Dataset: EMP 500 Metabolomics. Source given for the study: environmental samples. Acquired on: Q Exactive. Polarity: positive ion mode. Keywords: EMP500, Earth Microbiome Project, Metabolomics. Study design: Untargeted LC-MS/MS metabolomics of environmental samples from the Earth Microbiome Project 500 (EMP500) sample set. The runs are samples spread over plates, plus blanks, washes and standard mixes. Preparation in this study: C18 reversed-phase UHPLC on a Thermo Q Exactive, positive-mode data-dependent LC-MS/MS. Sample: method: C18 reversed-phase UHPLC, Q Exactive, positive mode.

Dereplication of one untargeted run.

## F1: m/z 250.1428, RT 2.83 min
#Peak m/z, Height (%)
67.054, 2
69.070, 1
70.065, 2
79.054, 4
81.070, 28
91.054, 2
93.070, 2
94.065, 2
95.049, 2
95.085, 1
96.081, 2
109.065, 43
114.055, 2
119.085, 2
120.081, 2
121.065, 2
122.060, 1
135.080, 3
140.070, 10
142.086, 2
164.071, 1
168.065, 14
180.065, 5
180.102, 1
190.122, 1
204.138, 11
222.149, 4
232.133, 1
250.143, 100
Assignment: Composition C14H20NO3+; not identified further. (p = 0.99).
Fragment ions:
m/z 250.143 precursor
m/z 222.149 C13H20NO2+ (CO lost)
m/z 204.138 C13H18NO+ (CH2O2 lost)
m/z 180.065 C9H10NO3+ (C5H10 lost)
m/z 168.065 C8H10NO3+ (C6H10 lost)
m/z 142.086 C7H12NO2+
m/z 140.070 C7H10NO2+
m/z 135.080 C9H11O+
m/z 121.065 C8H9O+
m/z 120.081 C8H10N+
m/z 114.055 C5H8NO2+
m/z 109.065 C7H9O+
m/z 96.081 C6H10N+
m/z 93.070 C7H9+
m/z 91.054 C7H7+
m/z 81.070 C6H9+
m/z 79.054 C6H7+
m/z 70.065 C4H8N+
m/z 67.054 C5H7+

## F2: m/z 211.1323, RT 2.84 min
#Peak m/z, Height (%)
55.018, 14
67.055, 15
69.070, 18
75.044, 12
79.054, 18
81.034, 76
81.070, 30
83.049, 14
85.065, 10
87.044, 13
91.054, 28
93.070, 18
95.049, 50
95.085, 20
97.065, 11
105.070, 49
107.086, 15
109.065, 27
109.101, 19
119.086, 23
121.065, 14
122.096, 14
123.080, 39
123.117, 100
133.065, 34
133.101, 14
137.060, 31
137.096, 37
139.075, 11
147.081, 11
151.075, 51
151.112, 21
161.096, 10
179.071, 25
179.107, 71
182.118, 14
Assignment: Composition C12H19O3+; not identified further. (p = 1.00).
Fragment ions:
m/z 179.107 C11H15O2+ (CH4O lost)
m/z 161.096 C11H13O+ (CH6O2 lost)
m/z 151.112 C10H15O+ (C2H4O2 lost)
m/z 151.075 C9H11O2+ (C3H8O lost)
m/z 147.081 C10H11O+ (C2H8O2 lost)
m/z 139.075 C8H11O2+ (C4H8O lost)
m/z 137.096 C9H13O+ (C3H6O2 lost)
m/z 137.060 C8H9O2+ (C4H10O lost)
m/z 133.101 C10H13+ (C2H6O3 lost)
m/z 133.065 C9H9O+ (C3H10O2 lost)
m/z 123.117 C9H15+ (C3H4O3 lost)
m/z 123.080 C8H11O+ (C4H8O2 lost)
m/z 121.065 C8H9O+ (C4H10O2 lost)
m/z 119.086 C9H11+ (C3H8O3 lost)
m/z 109.101 C8H13+
m/z 109.065 C7H9O+
m/z 107.086 C8H11+
m/z 105.070 C8H9+
m/z 97.065 C6H9O+
m/z 95.085 C7H11+
m/z 95.049 C6H7O+
m/z 93.070 C7H9+
m/z 91.054 C7H7+
m/z 87.044 C4H7O2+
m/z 85.065 C5H9O+
m/z 83.049 C5H7O+
m/z 81.070 C6H9+
m/z 81.034 C5H5O+
m/z 79.054 C6H7+
m/z 75.044 C3H7O2+
m/z 69.070 C5H9+
m/z 67.055 C5H7+
m/z 55.018 C3H3O+

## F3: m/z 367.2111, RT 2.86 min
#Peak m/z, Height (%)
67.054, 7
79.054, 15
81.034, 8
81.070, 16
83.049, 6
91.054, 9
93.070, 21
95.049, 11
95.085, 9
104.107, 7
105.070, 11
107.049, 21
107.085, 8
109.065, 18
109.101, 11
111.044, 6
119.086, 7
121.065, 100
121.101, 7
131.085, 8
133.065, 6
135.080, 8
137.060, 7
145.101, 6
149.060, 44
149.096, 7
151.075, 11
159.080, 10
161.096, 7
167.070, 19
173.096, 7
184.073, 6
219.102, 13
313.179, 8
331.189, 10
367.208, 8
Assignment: Ion formula probably C20H31O6+. (p = 0.77).
Fragment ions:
m/z 367.208 precursor
m/z 331.189 C20H27O4+ (2 H2O lost)
m/z 313.179 C20H25O3+ (3 H2O lost)
m/z 219.102 C13H15O3+
m/z 173.096 C12H13O+
m/z 167.070 C9H11O3+
m/z 161.096 C11H13O+
m/z 159.080 C11H11O+
m/z 151.075 C9H11O2+
m/z 149.096 C10H13O+
m/z 149.060 C9H9O2+
m/z 145.101 C11H13+
m/z 137.060 C8H9O2+
m/z 135.080 C9H11O+
m/z 133.065 C9H9O+
m/z 131.085 C10H11+
m/z 121.101 C9H13+
m/z 121.065 C8H9O+
m/z 119.086 C9H11+
m/z 111.044 C6H7O2+
m/z 109.101 C8H13+
m/z 109.065 C7H9O+
m/z 107.085 C8H11+
m/z 107.049 C7H7O+
m/z 105.070 C8H9+
m/z 95.085 C7H11+
m/z 95.049 C6H7O+
m/z 93.070 C7H9+
m/z 91.054 C7H7+
m/z 83.049 C5H7O+
m/z 81.070 C6H9+
m/z 81.034 C5H5O+
m/z 79.054 C6H7+
m/z 67.054 C5H7+

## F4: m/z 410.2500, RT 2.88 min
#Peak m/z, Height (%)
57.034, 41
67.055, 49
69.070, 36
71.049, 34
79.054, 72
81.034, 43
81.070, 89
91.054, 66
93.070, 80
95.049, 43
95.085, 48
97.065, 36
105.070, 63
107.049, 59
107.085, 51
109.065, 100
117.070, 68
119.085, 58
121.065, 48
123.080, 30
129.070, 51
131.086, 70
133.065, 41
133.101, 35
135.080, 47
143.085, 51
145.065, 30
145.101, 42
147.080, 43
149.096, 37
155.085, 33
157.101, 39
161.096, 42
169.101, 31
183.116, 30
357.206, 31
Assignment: Composition C22H36NO6+; not identified further. (p = 0.99).
Fragment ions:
m/z 357.206 C22H29O4+ (2 H2O + NH3 lost)
m/z 183.116 C14H15+
m/z 169.101 C13H13+
m/z 161.096 C11H13O+
m/z 157.101 C12H13+
m/z 155.085 C12H11+
m/z 149.096 C10H13O+
m/z 147.080 C10H11O+
m/z 145.101 C11H13+
m/z 145.065 C10H9O+
m/z 143.085 C11H11+
m/z 135.080 C9H11O+
m/z 133.101 C10H13+
m/z 133.065 C9H9O+
m/z 131.086 C10H11+
m/z 129.070 C10H9+
m/z 123.080 C8H11O+
m/z 121.065 C8H9O+
m/z 119.085 C9H11+
m/z 117.070 C9H9+
m/z 109.065 C7H9O+
m/z 107.085 C8H11+
m/z 107.049 C7H7O+
m/z 105.070 C8H9+
m/z 97.065 C6H9O+
m/z 95.085 C7H11+
m/z 95.049 C6H7O+
m/z 93.070 C7H9+
m/z 91.054 C7H7+
m/z 81.070 C6H9+
m/z 81.034 C5H5O+
m/z 79.054 C6H7+
m/z 71.049 C4H7O+
m/z 69.070 C5H9+
m/z 67.055 C5H7+
m/z 57.034 C3H5O+

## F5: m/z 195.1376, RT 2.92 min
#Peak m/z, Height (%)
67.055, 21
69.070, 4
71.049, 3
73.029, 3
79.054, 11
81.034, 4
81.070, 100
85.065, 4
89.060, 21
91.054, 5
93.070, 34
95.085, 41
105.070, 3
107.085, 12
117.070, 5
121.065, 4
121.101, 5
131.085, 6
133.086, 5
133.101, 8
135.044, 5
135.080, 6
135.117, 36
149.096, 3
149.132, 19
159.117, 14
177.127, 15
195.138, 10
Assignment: Composition C12H19O2+; not identified further. (p = 1.00).
Fragment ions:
m/z 195.138 precursor
m/z 177.127 C12H17O+ (H2O lost)
m/z 159.117 C12H15+ (2 H2O lost)
m/z 149.132 C11H17+ (CH2O2 lost)
m/z 135.117 C10H15+ (C2H4O2 lost)
m/z 135.080 C9H11O+ (C3H8O lost)
m/z 133.101 C10H13+ (C2H6O2 lost)
m/z 131.085 C10H11+ (C2H8O2 lost)
m/z 121.101 C9H13+ (C3H6O2 lost)
m/z 121.065 C8H9O+ (C4H10O lost)
m/z 117.070 C9H9+ (C3H10O2 lost)
m/z 107.085 C8H11+ (C4H8O2 lost)
m/z 95.085 C7H11+
m/z 93.070 C7H9+
m/z 91.054 C7H7+
m/z 81.070 C6H9+
m/z 79.054 C6H7+
m/z 67.055 C5H7+

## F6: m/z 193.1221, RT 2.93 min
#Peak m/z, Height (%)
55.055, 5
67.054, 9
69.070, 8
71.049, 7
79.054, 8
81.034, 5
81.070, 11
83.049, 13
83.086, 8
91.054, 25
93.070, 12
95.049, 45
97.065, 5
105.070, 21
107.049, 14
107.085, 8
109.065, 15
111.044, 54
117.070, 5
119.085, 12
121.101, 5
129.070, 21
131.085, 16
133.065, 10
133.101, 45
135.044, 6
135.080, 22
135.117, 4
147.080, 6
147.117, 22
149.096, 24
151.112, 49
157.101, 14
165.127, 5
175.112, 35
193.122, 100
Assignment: Composition C12H17O2+; not identified further. (p = 1.00).
Fragment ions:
m/z 193.122 precursor
m/z 175.112 C12H15O+ (H2O lost)
m/z 165.127 C11H17O+ (CO lost)
m/z 157.101 C12H13+ (2 H2O lost)
m/z 151.112 C10H15O+ (C2H2O lost)
m/z 149.096 C10H13O+ (C2H4O lost)
m/z 147.117 C11H15+ (CH2O2 lost)
m/z 147.080 C10H11O+ (C2H6O lost)
m/z 135.117 C10H15+ (C2H2O2 lost)
m/z 135.080 C9H11O+ (C3H6O lost)
m/z 135.044 C8H7O2+ (C4H10 lost)
m/z 133.101 C10H13+ (C2H4O2 lost)
m/z 133.065 C9H9O+ (C3H8O lost)
m/z 131.085 C10H11+ (C2H6O2 lost)
m/z 129.070 C10H9+ (C2H8O2 lost)
m/z 121.101 C9H13+ (C3H4O2 lost)
m/z 119.085 C9H11+ (C3H6O2 lost)
m/z 117.070 C9H9+ (C3H8O2 lost)
m/z 111.044 C6H7O2+ (C6H10 lost)
m/z 109.065 C7H9O+ (C5H8O lost)
m/z 107.085 C8H11+ (C4H6O2 lost)
m/z 107.049 C7H7O+ (C5H10O lost)
m/z 105.070 C8H9+ (C4H8O2 lost)
m/z 97.065 C6H9O+ (C6H8O lost)
m/z 95.049 C6H7O+ (C6H10O lost)
m/z 93.070 C7H9+
m/z 91.054 C7H7+
m/z 83.086 C6H11+
m/z 83.049 C5H7O+
m/z 81.070 C6H9+
m/z 81.034 C5H5O+
m/z 79.054 C6H7+
m/z 71.049 C4H7O+
m/z 69.070 C5H9+
m/z 67.054 C5H7+
m/z 55.055 C4H7+

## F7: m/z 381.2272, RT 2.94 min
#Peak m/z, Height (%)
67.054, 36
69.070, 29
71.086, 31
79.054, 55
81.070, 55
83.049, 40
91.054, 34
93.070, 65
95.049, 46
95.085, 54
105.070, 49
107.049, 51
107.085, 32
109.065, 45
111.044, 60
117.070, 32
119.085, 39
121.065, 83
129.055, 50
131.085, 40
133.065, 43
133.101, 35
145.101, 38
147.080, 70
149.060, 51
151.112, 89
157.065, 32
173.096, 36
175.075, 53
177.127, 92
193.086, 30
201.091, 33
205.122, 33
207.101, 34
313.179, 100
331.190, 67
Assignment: Composition C21H33O6+; not identified further. (p = 0.99).
Fragment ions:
m/z 331.190 C20H27O4+ (CH6O2 lost)
m/z 313.179 C20H25O3+ (CH8O3 lost)
m/z 207.101 C12H15O3+
m/z 205.122 C13H17O2+
m/z 201.091 C13H13O2+
m/z 193.086 C11H13O3+
m/z 177.127 C12H17O+
m/z 175.075 C11H11O2+
m/z 173.096 C12H13O+
m/z 157.065 C11H9O+
m/z 151.112 C10H15O+
m/z 149.060 C9H9O2+
m/z 147.080 C10H11O+
m/z 145.101 C11H13+
m/z 133.101 C10H13+
m/z 133.065 C9H9O+
m/z 131.085 C10H11+
m/z 129.055 C6H9O3+
m/z 121.065 C8H9O+
m/z 119.085 C9H11+
m/z 117.070 C9H9+
m/z 111.044 C6H7O2+
m/z 109.065 C7H9O+
m/z 107.085 C8H11+
m/z 107.049 C7H7O+
m/z 105.070 C8H9+
m/z 95.085 C7H11+
m/z 95.049 C6H7O+
m/z 93.070 C7H9+
m/z 91.054 C7H7+
m/z 83.049 C5H7O+
m/z 81.070 C6H9+
m/z 79.054 C6H7+
m/z 71.086 C5H11+
m/z 69.070 C5H9+
m/z 67.054 C5H7+

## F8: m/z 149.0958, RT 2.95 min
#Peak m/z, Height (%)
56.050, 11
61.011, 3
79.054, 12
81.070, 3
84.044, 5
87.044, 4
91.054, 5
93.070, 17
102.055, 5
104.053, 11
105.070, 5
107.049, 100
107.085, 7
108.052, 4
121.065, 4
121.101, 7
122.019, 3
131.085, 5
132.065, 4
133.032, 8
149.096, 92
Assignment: Composition C10H13O+; not identified further. (p = 1.00).
Fragment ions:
m/z 149.096 precursor
m/z 131.085 C10H11+ (H2O lost)
m/z 121.101 C9H13+ (CO lost)
m/z 107.085 C8H11+ (C2H2O lost)
m/z 107.049 C7H7O+ (C3H6 lost)
m/z 105.070 C8H9+ (C2H4O lost)
m/z 93.070 C7H9+ (C3H4O lost)
m/z 91.054 C7H7+ (C3H6O lost)
m/z 79.054 C6H7+ (C4H6O lost)

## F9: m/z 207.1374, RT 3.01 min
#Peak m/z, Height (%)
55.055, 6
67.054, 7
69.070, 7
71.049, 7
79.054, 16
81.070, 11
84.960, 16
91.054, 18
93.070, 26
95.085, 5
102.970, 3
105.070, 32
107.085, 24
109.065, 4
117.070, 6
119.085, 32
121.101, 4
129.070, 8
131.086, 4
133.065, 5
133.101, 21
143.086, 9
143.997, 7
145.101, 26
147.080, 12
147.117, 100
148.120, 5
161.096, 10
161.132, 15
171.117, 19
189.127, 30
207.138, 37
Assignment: Composition C13H19O2+; not identified further. (p = 1.00).
Fragment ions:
m/z 207.138 precursor
m/z 189.127 C13H17O+ (H2O lost)
m/z 171.117 C13H15+ (2 H2O lost)
m/z 161.132 C12H17+ (CH2O2 lost)
m/z 161.096 C11H13O+ (C2H6O lost)
m/z 147.117 C11H15+ (C2H4O2 lost)
m/z 147.080 C10H11O+ (C3H8O lost)
m/z 145.101 C11H13+ (C2H6O2 lost)
m/z 143.086 C11H11+ (C2H8O2 lost)
m/z 133.101 C10H13+ (C3H6O2 lost)
m/z 133.065 C9H9O+ (C4H10O lost)
m/z 129.070 C10H9+ (C3H10O2 lost)
m/z 119.085 C9H11+ (C4H8O2 lost)
m/z 117.070 C9H9+ (C4H10O2 lost)
m/z 107.085 C8H11+
m/z 105.070 C8H9+
m/z 95.085 C7H11+
m/z 93.070 C7H9+
m/z 91.054 C7H7+
m/z 81.070 C6H9+
m/z 79.054 C6H7+
m/z 71.049 C4H7O+
m/z 69.070 C5H9+
m/z 67.054 C5H7+
m/z 55.055 C4H7+

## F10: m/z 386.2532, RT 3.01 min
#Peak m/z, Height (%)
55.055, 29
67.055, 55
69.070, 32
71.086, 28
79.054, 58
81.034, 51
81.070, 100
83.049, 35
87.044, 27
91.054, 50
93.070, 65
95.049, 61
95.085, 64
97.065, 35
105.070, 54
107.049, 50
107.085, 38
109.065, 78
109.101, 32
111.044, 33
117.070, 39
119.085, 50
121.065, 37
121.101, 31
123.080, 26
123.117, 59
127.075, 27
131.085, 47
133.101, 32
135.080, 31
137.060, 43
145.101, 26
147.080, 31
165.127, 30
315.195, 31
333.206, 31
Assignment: Ion C20H36NO6+, likely [M+NH4]+ of C20H32O6; structure open. (p = 0.96).
Fragment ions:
m/z 333.206 C20H29O4+ (2 H2O + NH3 lost)
m/z 315.195 C20H27O3+ (H9NO3 lost)
m/z 165.127 C11H17O+
m/z 147.080 C10H11O+
m/z 145.101 C11H13+
m/z 137.060 C8H9O2+
m/z 135.080 C9H11O+
m/z 133.101 C10H13+
m/z 131.085 C10H11+
m/z 127.075 C7H11O2+
m/z 123.117 C9H15+
m/z 123.080 C8H11O+
m/z 121.101 C9H13+
m/z 121.065 C8H9O+
m/z 119.085 C9H11+
m/z 117.070 C9H9+
m/z 111.044 C6H7O2+
m/z 109.101 C8H13+
m/z 109.065 C7H9O+
m/z 107.085 C8H11+
m/z 107.049 C7H7O+
m/z 105.070 C8H9+
m/z 97.065 C6H9O+
m/z 95.085 C7H11+
m/z 95.049 C6H7O+
m/z 93.070 C7H9+
m/z 91.054 C7H7+
m/z 87.044 C4H7O2+
m/z 83.049 C5H7O+
m/z 81.070 C6H9+
m/z 81.034 C5H5O+
m/z 79.054 C6H7+
m/z 71.086 C5H11+
m/z 69.070 C5H9+
m/z 67.055 C5H7+
m/z 55.055 C4H7+

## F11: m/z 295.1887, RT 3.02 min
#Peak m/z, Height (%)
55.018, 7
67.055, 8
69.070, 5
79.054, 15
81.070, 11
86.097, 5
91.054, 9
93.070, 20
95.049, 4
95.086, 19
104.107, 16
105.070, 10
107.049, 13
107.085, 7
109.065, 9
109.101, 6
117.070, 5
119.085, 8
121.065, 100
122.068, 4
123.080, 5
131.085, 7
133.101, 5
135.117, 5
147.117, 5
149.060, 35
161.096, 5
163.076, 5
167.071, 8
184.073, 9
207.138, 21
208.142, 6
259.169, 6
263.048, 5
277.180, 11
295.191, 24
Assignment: Composition C17H27O4+; not identified further. (p = 0.94).
Fragment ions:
m/z 295.191 precursor
m/z 277.180 C17H25O3+ (H2O lost)
m/z 259.169 C17H23O2+ (2 H2O lost)
m/z 207.138 C13H19O2+ (C4H8O2 lost)
m/z 167.071 C9H11O3+
m/z 163.076 C10H11O2+
m/z 161.096 C11H13O+
m/z 149.060 C9H9O2+
m/z 147.117 C11H15+
m/z 135.117 C10H15+
m/z 133.101 C10H13+
m/z 131.085 C10H11+
m/z 123.080 C8H11O+
m/z 121.065 C8H9O+
m/z 119.085 C9H11+
m/z 117.070 C9H9+
m/z 109.101 C8H13+
m/z 109.065 C7H9O+
m/z 107.085 C8H11+
m/z 107.049 C7H7O+
m/z 105.070 C8H9+
m/z 95.086 C7H11+
m/z 95.049 C6H7O+
m/z 93.070 C7H9+
m/z 91.054 C7H7+
m/z 81.070 C6H9+
m/z 79.054 C6H7+
m/z 69.070 C5H9+
m/z 67.055 C5H7+
m/z 55.018 C3H3O+

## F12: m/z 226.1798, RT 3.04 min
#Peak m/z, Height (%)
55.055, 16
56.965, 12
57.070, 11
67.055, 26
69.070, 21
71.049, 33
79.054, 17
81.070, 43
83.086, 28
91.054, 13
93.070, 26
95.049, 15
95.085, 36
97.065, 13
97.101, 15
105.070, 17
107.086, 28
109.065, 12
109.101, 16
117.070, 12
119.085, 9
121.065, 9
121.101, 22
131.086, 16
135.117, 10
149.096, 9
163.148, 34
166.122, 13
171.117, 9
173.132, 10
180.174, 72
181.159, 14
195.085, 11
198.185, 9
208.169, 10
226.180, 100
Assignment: Composition C13H24NO2+; not identified further. (p = 1.00).
Fragment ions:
m/z 226.180 precursor
m/z 208.169 C13H22NO+ (H2O lost)
m/z 198.185 C12H24NO+ (CO lost)
m/z 181.159 C12H21O+ (CH3NO lost)
m/z 180.174 C12H22N+ (CH2O2 lost)
m/z 173.132 C13H17+ (2 H2O + NH3 lost)
m/z 166.122 C10H16NO+ (C3H8O lost)
m/z 163.148 C12H19+ (CH5NO2 lost)
m/z 149.096 C10H13O+ (C3H11NO lost)
m/z 135.117 C10H15+ (C3H9NO2 lost)
m/z 131.086 C10H11+ (C3H13NO2 lost)
m/z 121.101 C9H13+
m/z 121.065 C8H9O+
m/z 119.085 C9H11+
m/z 117.070 C9H9+
m/z 109.101 C8H13+
m/z 109.065 C7H9O+
m/z 107.086 C8H11+
m/z 105.070 C8H9+
m/z 97.101 C7H13+
m/z 97.065 C6H9O+
m/z 95.085 C7H11+
m/z 95.049 C6H7O+
m/z 93.070 C7H9+
m/z 91.054 C7H7+
m/z 83.086 C6H11+
m/z 81.070 C6H9+
m/z 79.054 C6H7+
m/z 71.049 C4H7O+
m/z 69.070 C5H9+
m/z 67.055 C5H7+
m/z 57.070 C4H9+
m/z 55.055 C4H7+

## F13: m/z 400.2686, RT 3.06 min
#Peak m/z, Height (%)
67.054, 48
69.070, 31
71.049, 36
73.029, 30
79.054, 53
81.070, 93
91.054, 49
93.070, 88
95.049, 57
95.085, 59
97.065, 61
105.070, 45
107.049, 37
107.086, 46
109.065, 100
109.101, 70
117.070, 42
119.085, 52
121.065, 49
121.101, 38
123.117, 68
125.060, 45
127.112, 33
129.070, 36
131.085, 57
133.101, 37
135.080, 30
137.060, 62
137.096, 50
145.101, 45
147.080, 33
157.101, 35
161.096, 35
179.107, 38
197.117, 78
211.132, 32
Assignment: Ion C21H38NO6+, likely [M+NH4]+ of C21H34O6; structure open. (p = 0.93).
Fragment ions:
m/z 211.132 C12H19O3+
m/z 197.117 C11H17O3+
m/z 179.107 C11H15O2+
m/z 161.096 C11H13O+
m/z 157.101 C12H13+
m/z 147.080 C10H11O+
m/z 145.101 C11H13+
m/z 137.096 C9H13O+
m/z 137.060 C8H9O2+
m/z 135.080 C9H11O+
m/z 133.101 C10H13+
m/z 131.085 C10H11+
m/z 129.070 C10H9+
m/z 127.112 C8H15O+
m/z 125.060 C7H9O2+
m/z 123.117 C9H15+
m/z 121.101 C9H13+
m/z 121.065 C8H9O+
m/z 119.085 C9H11+
m/z 117.070 C9H9+
m/z 109.101 C8H13+
m/z 109.065 C7H9O+
m/z 107.086 C8H11+
m/z 107.049 C7H7O+
m/z 105.070 C8H9+
m/z 97.065 C6H9O+
m/z 95.085 C7H11+
m/z 95.049 C6H7O+
m/z 93.070 C7H9+
m/z 91.054 C7H7+
m/z 81.070 C6H9+
m/z 79.054 C6H7+
m/z 73.029 C3H5O2+
m/z 71.049 C4H7O+
m/z 69.070 C5H9+
m/z 67.054 C5H7+

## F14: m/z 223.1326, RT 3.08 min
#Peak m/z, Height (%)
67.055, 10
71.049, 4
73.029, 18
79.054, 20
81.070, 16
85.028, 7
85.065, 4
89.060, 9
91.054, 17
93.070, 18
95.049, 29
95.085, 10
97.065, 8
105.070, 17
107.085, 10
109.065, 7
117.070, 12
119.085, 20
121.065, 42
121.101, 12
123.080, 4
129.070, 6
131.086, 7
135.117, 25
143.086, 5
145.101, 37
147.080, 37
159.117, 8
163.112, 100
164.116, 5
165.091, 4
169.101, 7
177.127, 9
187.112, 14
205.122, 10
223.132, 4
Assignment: Composition C13H19O3+; not identified further. (p = 1.00).
Fragment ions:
m/z 223.132 precursor
m/z 205.122 C13H17O2+ (H2O lost)
m/z 187.112 C13H15O+ (2 H2O lost)
m/z 177.127 C12H17O+ (CH2O2 lost)
m/z 169.101 C13H13+ (3 H2O lost)
m/z 165.091 C10H13O2+ (C3H6O lost)
m/z 163.112 C11H15O+ (C2H4O2 lost)
m/z 159.117 C12H15+ (CH2O2 + H2O lost)
m/z 147.080 C10H11O+ (C3H8O2 lost)
m/z 145.101 C11H13+ (C2H6O3 lost)
m/z 143.086 C11H11+ (C2H8O3 lost)
m/z 135.117 C10H15+ (C3H4O3 lost)
m/z 131.086 C10H11+ (C3H8O3 lost)
m/z 129.070 C10H9+ (C3H10O3 lost)
m/z 123.080 C8H11O+
m/z 121.101 C9H13+
m/z 121.065 C8H9O+
m/z 119.085 C9H11+
m/z 117.070 C9H9+
m/z 109.065 C7H9O+
m/z 107.085 C8H11+
m/z 105.070 C8H9+
m/z 97.065 C6H9O+
m/z 95.085 C7H11+
m/z 95.049 C6H7O+
m/z 93.070 C7H9+
m/z 91.054 C7H7+
m/z 85.065 C5H9O+
m/z 85.028 C4H5O2+
m/z 81.070 C6H9+
m/z 79.054 C6H7+
m/z 73.029 C3H5O2+
m/z 71.049 C4H7O+
m/z 67.055 C5H7+

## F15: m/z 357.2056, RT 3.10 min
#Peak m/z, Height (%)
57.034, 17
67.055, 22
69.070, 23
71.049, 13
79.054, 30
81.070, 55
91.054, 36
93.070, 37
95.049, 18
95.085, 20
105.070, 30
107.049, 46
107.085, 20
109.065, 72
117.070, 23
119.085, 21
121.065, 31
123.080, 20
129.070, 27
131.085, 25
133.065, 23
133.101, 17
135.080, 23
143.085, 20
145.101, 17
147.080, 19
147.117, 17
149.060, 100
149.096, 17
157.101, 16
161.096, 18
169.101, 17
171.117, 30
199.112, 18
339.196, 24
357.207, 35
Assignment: Composition C22H29O4+; not identified further. (p = 1.00).
Fragment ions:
m/z 357.207 precursor
m/z 339.196 C22H27O3+ (H2O lost)
m/z 199.112 C14H15O+
m/z 171.117 C13H15+
m/z 169.101 C13H13+
m/z 161.096 C11H13O+
m/z 157.101 C12H13+
m/z 149.096 C10H13O+
m/z 149.060 C9H9O2+
m/z 147.117 C11H15+
m/z 147.080 C10H11O+
m/z 145.101 C11H13+
m/z 143.085 C11H11+
m/z 135.080 C9H11O+
m/z 133.101 C10H13+
m/z 133.065 C9H9O+
m/z 131.085 C10H11+
m/z 129.070 C10H9+
m/z 123.080 C8H11O+
m/z 121.065 C8H9O+
m/z 119.085 C9H11+
m/z 117.070 C9H9+
m/z 109.065 C7H9O+
m/z 107.085 C8H11+
m/z 107.049 C7H7O+
m/z 105.070 C8H9+
m/z 95.085 C7H11+
m/z 95.049 C6H7O+
m/z 93.070 C7H9+
m/z 91.054 C7H7+
m/z 81.070 C6H9+
m/z 79.054 C6H7+
m/z 71.049 C4H7O+
m/z 69.070 C5H9+
m/z 67.055 C5H7+
m/z 57.034 C3H5O+

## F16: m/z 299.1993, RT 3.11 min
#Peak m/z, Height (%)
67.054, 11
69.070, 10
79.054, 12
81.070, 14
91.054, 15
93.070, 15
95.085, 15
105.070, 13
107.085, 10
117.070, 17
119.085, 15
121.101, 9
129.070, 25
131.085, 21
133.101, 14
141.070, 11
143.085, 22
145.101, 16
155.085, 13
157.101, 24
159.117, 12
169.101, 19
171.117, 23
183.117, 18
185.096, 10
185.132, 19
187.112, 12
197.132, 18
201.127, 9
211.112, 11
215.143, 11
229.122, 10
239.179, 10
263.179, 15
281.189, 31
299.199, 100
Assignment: Composition C20H27O2+; not identified further. (p = 1.00).
Fragment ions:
m/z 299.199 precursor
m/z 281.189 C20H25O+ (H2O lost)
m/z 263.179 C20H23+ (2 H2O lost)
m/z 239.179 C18H23+ (C2H4O2 lost)
m/z 229.122 C15H17O2+ (C5H10 lost)
m/z 215.143 C15H19O+ (C5H8O lost)
m/z 211.112 C15H15O+ (C5H12O lost)
m/z 201.127 C14H17O+ (C6H10O lost)
m/z 197.132 C15H17+
m/z 187.112 C13H15O+
m/z 185.132 C14H17+
m/z 185.096 C13H13O+
m/z 183.117 C14H15+
m/z 171.117 C13H15+
m/z 169.101 C13H13+
m/z 159.117 C12H15+
m/z 157.101 C12H13+
m/z 155.085 C12H11+
m/z 145.101 C11H13+
m/z 143.085 C11H11+
m/z 141.070 C11H9+
m/z 133.101 C10H13+
m/z 131.085 C10H11+
m/z 129.070 C10H9+
m/z 121.101 C9H13+
m/z 119.085 C9H11+
m/z 117.070 C9H9+
m/z 107.085 C8H11+
m/z 105.070 C8H9+
m/z 95.085 C7H11+
m/z 93.070 C7H9+
m/z 91.054 C7H7+
m/z 81.070 C6H9+
m/z 79.054 C6H7+
m/z 69.070 C5H9+
m/z 67.054 C5H7+

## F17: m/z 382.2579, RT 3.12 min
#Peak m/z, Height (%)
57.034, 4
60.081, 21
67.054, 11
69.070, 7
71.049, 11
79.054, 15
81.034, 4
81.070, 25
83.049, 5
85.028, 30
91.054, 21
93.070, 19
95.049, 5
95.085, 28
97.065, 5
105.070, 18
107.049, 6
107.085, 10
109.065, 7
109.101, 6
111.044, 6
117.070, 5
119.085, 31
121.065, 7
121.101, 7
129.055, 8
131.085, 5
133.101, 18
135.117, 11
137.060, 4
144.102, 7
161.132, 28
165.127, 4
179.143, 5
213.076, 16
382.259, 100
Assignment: Lipid: CAR 14:3;O (C21H35NO5, [M+H]+).
Fragment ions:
m/z 382.259 precursor
m/z 213.076 C10H13O5+
m/z 179.143 C12H19O+
m/z 165.127 C11H17O+
m/z 161.132 C12H17+
m/z 144.102 C7H14NO2+
m/z 137.060 C8H9O2+
m/z 135.117 C10H15+
m/z 133.101 C10H13+
m/z 131.085 C10H11+
m/z 129.055 C6H9O3+
m/z 121.101 C9H13+
m/z 121.065 C8H9O+
m/z 119.085 C9H11+
m/z 117.070 C9H9+
m/z 111.044 C6H7O2+
m/z 109.101 C8H13+
m/z 109.065 C7H9O+
m/z 107.085 C8H11+
m/z 107.049 C7H7O+
m/z 105.070 C8H9+
m/z 97.065 C6H9O+
m/z 95.085 C7H11+
m/z 95.049 C6H7O+
m/z 93.070 C7H9+
m/z 91.054 C7H7+
m/z 85.028 C4H5O2+
m/z 83.049 C5H7O+
m/z 81.070 C6H9+
m/z 81.034 C5H5O+
m/z 79.054 C6H7+
m/z 71.049 C4H7O+
m/z 69.070 C5H9+
m/z 67.054 C5H7+
m/z 60.081 C3H10N+
m/z 57.034 C3H5O+

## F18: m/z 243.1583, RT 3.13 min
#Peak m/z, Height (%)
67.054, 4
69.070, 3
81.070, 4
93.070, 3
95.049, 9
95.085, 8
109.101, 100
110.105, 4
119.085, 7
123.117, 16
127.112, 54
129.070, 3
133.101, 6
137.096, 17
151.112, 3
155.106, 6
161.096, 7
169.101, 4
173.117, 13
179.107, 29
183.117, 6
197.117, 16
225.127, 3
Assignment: Ion C13H23O4+, likely [M+H]+ of C13H22O4; structure open. (p = 0.98).
Fragment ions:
m/z 197.117 C11H17O3+ (C2H6O lost)
m/z 179.107 C11H15O2+ (C2H8O2 lost)
m/z 173.117 C9H17O3+ (C4H6O lost)
m/z 161.096 C11H13O+ (C2H10O3 lost)
m/z 155.106 C9H15O2+ (C4H8O2 lost)
m/z 137.096 C9H13O+
m/z 133.101 C10H13+
m/z 127.112 C8H15O+
m/z 123.117 C9H15+
m/z 119.085 C9H11+
m/z 109.101 C8H13+
m/z 95.085 C7H11+
m/z 95.049 C6H7O+
Possible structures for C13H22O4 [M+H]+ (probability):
CCOC(=O)CC12OC(CCC1C)C(C)(C)O2 0.05
ethyl 3-methyl-2-(6-oxoheptyl)oxirane-2-carboxylate, CCOC(=O)C1(CCCCCC(C)=O)OC1C 0.03
not listed 0.92
